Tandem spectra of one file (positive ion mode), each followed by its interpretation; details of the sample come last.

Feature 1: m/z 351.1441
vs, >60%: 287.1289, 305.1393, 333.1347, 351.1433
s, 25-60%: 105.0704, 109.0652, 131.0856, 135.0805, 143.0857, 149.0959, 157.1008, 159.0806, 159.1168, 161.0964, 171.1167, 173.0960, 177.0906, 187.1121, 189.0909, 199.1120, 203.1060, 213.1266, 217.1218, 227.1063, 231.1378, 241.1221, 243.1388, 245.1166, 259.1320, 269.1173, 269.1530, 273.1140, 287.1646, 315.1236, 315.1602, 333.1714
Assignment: Fragment formulas: 333.1347 C18H21O6+, 305.1393 C17H21O5+, 287.1289 C17H19O4+, 241.1221 C16H17O2+. The ion is C18H23O7+. Estimated probability 1.00. tR 5.0 min.

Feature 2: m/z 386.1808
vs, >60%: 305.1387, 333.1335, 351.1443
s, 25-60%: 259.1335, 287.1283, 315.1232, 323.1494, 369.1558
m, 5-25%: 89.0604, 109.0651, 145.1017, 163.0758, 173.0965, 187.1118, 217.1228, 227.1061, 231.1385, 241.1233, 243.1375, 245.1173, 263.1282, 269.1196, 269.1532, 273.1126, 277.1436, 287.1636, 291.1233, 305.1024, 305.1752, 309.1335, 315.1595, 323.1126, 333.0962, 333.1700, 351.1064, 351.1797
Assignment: Fragments: 351.1443 C18H23O7+, 333.1335 C18H21O6+, 323.1494 C17H23O6+, 315.1232 C18H19O5+, 305.1387 C17H21O5+, 287.1283 C17H19O4+. Likely formula C18H24O8 ([M+NH4]+, ion C18H28NO8+). Estimated probability 0.97. tR 4.9 min.

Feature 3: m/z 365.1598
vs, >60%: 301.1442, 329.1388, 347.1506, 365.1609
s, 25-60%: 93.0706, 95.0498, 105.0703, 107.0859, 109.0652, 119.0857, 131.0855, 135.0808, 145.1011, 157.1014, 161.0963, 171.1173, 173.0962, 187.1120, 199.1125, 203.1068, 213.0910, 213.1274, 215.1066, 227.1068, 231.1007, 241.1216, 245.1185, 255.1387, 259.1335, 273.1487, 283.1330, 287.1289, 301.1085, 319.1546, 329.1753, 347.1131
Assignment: Fragments: 347.1506 C19H23O6+, 301.1442 C18H21O4+. The ion is C19H25O7+. Estimated probability 1.00. tR 5.0 min.

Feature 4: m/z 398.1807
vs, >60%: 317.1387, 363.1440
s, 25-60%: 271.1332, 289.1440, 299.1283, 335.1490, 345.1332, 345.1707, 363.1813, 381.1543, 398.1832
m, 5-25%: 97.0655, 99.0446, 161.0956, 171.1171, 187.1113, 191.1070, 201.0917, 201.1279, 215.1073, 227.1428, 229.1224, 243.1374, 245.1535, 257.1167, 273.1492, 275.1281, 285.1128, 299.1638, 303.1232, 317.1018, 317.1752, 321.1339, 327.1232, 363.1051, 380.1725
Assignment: Assigned ions: 381.1543 C19H25O8+, 363.1440 C19H23O7+, 345.1332 C19H21O6+, 335.1490 C18H23O6+, 317.1387 C18H21O5+, 299.1283 C18H19O4+. The ion is C19H28NO8+. Estimated probability 1.00. tR 5.1 min.

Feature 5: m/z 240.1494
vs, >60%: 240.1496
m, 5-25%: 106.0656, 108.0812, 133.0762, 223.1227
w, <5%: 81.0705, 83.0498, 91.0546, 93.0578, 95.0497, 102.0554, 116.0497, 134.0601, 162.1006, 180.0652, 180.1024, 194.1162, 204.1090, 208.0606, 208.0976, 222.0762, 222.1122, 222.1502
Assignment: Losses: H3N (ammonia) to 223.1227. Ditolylguanidine, C15H17N3, [M+H]+, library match (level 2). SMILES Cc1ccccc1NC(=N)Nc1ccccc1C. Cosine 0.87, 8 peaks. tR 5.0 min.

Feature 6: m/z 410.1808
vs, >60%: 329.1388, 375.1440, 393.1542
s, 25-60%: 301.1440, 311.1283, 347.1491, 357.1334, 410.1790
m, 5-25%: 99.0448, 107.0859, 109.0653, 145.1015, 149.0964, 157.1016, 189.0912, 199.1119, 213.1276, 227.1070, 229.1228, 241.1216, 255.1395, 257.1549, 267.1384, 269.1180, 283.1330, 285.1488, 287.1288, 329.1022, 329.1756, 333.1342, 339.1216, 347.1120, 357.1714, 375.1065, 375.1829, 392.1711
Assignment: Peaks explained: 393.1542 C20H25O8+, 375.1440 C20H23O7+, 357.1334 C20H21O6+, 347.1491 C19H23O6+, 329.1388 C19H21O5+, 301.1440 C18H21O4+. The ion is C20H28NO8+. Estimated probability 1.00. tR 5.0 min.

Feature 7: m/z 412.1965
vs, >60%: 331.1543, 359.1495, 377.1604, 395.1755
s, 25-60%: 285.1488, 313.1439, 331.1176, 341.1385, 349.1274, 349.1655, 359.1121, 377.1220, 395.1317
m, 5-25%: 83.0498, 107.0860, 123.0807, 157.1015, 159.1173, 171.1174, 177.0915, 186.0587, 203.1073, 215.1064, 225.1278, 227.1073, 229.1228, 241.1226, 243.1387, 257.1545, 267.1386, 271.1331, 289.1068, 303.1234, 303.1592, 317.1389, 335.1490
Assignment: Fragments: 377.1604 C20H25O7+, 359.1495 C20H23O6+, 349.1655 C19H25O6+, 331.1543 C19H23O5+, 313.1439 C19H21O4+, 285.1488 C18H21O3+. Likely formula C20H26O8 ([M+NH4]+, ion C20H30NO8+). Estimated probability 0.94. tR 5.1 min.

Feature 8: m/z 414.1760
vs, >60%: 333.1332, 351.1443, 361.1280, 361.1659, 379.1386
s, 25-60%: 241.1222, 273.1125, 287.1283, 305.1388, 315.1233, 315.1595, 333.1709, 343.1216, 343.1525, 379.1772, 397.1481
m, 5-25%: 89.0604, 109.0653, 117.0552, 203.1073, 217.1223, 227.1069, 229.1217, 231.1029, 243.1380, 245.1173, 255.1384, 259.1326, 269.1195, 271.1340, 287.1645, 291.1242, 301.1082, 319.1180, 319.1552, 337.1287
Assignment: Fragments: 379.1386 C19H23O8+, 361.1280 C19H21O7+, 351.1443 C18H23O7+, 333.1332 C18H21O6+. Likely formula C19H24O9 ([M+NH4]+, ion C19H28NO9+). Estimated probability 0.96. tR 4.9 min.

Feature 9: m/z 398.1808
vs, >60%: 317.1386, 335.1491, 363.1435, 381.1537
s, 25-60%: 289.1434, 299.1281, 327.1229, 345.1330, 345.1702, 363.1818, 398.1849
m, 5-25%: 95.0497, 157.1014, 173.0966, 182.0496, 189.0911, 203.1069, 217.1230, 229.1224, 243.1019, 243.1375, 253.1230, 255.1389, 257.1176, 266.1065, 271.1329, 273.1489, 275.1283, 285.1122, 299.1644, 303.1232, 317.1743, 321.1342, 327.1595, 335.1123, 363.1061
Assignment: Main product ions: 363.1435 C19H23O7+, 345.1330 C19H21O6+, 335.1491 C18H23O6+, 317.1386 C18H21O5+. Likely formula C19H24O8 ([M+NH4]+, ion C19H28NO8+). Estimated probability 0.98. tR 5.0 min.

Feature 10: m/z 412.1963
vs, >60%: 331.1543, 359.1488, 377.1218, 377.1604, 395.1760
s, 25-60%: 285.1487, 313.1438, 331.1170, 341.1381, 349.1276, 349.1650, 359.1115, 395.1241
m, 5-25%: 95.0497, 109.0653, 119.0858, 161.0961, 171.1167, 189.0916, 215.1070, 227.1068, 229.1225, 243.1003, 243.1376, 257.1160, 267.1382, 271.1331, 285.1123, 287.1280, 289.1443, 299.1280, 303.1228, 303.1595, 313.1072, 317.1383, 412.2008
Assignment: Fragment formulas: 377.1604 C20H25O7+, 359.1488 C20H23O6+, 349.1650 C19H25O6+, 331.1543 C19H23O5+, 313.1438 C19H21O4+, 285.1487 C18H21O3+. Likely formula C20H26O8 ([M+NH4]+, ion C20H30NO8+). Estimated probability 0.94. tR 5.0 min.

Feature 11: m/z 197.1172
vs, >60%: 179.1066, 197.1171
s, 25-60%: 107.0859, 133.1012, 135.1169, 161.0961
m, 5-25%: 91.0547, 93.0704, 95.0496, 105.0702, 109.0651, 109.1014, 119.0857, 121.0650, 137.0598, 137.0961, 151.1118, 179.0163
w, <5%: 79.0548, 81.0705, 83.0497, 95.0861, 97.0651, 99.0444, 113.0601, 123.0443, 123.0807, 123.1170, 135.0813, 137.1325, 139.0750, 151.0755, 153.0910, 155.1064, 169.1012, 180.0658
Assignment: Losses: H2O (water) to 179.1066, H4O2 (two waters) to 161.0961. [M+H]+, C11H16O3, CC1(C)CC(O)CC2(C)OC(=O)C=C12, Loliolide [level 2]. (Organoheterocyclic compounds > Benzofurans). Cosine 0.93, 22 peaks. tR 4.9 min.

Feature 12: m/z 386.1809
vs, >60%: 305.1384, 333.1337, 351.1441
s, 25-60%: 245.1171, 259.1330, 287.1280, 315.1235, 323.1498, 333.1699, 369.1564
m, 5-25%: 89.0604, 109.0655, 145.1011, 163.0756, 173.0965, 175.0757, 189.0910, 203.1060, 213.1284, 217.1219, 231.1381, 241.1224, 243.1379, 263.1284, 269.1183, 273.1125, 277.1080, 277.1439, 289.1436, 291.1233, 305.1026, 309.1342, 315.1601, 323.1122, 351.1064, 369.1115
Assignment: Fragments: 369.1564 C18H25O8+, 351.1441 C18H23O7+, 333.1337 C18H21O6+, 305.1384 C17H21O5+. Likely formula C18H24O8 ([M+NH4]+, ion C18H28NO8+). Estimated probability 0.96. tR 4.8 min.

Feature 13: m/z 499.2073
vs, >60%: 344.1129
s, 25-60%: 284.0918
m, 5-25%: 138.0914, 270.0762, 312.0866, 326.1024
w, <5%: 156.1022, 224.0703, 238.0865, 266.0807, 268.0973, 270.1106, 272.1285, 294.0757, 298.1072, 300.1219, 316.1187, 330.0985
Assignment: Fragments: 344.1129 C18H18NO6+, 326.1024 C18H16NO5+, 312.0866 C17H14NO5+, 284.0918 C16H14NO4+, 270.0762 C15H12NO4+, 138.0914 C8H12NO+. Tentative composition C26H31N2O8+. Estimated probability 0.71. tR 5.1 min.

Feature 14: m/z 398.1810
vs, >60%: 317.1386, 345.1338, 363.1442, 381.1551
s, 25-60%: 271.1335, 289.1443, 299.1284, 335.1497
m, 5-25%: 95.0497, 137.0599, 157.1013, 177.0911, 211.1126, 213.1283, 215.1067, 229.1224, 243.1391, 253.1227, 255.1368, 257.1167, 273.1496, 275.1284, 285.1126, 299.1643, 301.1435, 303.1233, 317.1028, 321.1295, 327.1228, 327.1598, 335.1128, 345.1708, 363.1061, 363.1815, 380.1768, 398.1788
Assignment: Assigned ions: 381.1551 C19H25O8+, 363.1442 C19H23O7+, 317.1386 C18H21O5+. Likely formula C19H24O8 ([M+NH4]+, ion C19H28NO8+). Estimated probability 0.98. tR 4.8 min.

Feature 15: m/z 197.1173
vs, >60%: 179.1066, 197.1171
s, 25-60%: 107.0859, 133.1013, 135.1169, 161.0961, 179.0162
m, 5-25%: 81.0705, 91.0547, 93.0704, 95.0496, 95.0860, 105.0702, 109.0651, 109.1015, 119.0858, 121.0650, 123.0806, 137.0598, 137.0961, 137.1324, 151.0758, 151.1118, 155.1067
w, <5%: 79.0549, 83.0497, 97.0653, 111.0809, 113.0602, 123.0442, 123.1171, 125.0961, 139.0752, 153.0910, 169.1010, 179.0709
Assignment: Peaks explained: 179.1066 C11H15O2+, 161.0961 C11H13O+, 137.0961 C9H13O+, 137.0598 C8H9O2+, 135.1169 C10H15+, 107.0859 C8H11+. [M+H]+, C11H16O3, O1C(=O)C=C2C(C)(C)CC(O)CC12C, Loliolide [level 2]. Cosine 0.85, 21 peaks. tR 5.0 min.

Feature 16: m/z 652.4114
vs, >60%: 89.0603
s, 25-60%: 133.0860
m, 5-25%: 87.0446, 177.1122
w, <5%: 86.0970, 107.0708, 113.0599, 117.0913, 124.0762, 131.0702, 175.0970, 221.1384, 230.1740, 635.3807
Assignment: Fragments: 89.0603 C4H9O2+, 87.0446 C4H7O2+. Level 3: C28H58O15 | [M+NH4]+ | HO-PEG14-OH or isomer | OCCOCCOCCOCCOCCOCCOCCOCCOCCOCCOCCOCCOCCOCCO. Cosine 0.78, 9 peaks. tR 4.8 min.

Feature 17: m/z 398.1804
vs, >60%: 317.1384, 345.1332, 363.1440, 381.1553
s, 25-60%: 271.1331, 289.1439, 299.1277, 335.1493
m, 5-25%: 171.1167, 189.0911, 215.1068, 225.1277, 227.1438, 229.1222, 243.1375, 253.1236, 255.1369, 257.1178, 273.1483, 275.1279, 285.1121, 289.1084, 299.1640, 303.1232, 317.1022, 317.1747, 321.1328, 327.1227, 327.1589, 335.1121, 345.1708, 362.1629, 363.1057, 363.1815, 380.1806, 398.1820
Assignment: Likely formula C19H24O8 ([M+NH4]+, ion C19H28NO8+). Estimated probability 0.98. tR 4.9 min.

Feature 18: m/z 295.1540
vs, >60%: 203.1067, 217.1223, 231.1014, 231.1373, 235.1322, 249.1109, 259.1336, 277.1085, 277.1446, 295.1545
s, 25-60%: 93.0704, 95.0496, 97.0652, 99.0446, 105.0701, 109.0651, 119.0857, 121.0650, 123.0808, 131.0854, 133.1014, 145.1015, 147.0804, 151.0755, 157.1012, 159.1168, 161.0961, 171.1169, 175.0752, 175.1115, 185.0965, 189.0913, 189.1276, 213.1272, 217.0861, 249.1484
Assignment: Peaks explained: 277.1446 C16H21O4+, 259.1336 C16H19O3+, 231.1014 C14H15O3+. Likely formula C16H22O5 ([M+H]+, ion C16H23O5+). Estimated probability 0.92. tR 4.9 min.

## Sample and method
Source given for the study: environmental samples
MS platform: Q Exactive
Preparation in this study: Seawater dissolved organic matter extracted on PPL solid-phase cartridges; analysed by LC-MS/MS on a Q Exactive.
Setting: coastal survey (MBHUI)
Material: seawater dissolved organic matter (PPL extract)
Extract: PPL solid phase extraction
Dataset: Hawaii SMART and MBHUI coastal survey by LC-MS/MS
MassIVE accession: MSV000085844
